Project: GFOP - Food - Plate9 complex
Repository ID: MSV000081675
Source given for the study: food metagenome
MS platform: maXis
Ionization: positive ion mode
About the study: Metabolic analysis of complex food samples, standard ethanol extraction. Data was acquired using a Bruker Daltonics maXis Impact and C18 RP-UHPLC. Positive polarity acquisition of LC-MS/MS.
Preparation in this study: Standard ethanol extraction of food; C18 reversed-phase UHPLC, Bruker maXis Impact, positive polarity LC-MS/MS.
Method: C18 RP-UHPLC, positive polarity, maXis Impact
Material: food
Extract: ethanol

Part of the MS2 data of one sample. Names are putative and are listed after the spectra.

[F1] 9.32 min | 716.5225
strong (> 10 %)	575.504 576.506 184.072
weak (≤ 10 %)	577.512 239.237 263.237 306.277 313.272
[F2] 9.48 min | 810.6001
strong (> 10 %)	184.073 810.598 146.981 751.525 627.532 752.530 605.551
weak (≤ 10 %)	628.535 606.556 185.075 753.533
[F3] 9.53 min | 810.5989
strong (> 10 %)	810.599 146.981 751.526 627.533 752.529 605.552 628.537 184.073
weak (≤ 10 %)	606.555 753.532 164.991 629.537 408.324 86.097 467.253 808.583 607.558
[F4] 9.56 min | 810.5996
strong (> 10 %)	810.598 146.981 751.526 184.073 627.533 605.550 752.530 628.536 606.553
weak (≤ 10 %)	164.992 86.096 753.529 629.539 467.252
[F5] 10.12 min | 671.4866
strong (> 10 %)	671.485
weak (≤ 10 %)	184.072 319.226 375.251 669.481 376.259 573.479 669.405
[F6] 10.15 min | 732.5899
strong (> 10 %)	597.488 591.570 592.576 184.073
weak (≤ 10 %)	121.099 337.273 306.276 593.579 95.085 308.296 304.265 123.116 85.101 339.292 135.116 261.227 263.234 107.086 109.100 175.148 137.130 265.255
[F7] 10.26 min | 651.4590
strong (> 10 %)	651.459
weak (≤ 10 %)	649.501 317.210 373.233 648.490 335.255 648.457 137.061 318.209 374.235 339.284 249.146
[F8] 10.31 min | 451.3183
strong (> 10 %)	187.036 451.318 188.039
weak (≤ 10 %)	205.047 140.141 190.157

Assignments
F1 (716.5225): The ion is C39H75NO8P+. Likely class: Glycerophospholipids. Confidence 1.00.
F2 (810.6001): The ion is C44H86NNaO8P+. Likely class: Glycerophospholipids.
F3 (810.5989): The ion is C44H86NNaO8P+. Likely class: Glycerophospholipids.
F4 (810.5996): Fragment formulas: 751.526 C41H77NaO8P+, 164.992 C2H7NaO5P+, 146.981 C2H5NaO4P+, 86.096 C5H12N+. The ion is C44H86NNaO8P+. Likely class: Glycerophospholipids. Confidence 0.95.
F5 (671.4866): Unassigned.
F6 (732.5899): The ion is C41H83NO7P+. Likely class: Glycerophospholipids.
F7 (651.4590): No annotation.
F8 (451.3183): The ion is C28H44NaO3+. Likely class: Prenol lipids. Another ion of the same compound would help confirm this. Confidence 0.95.
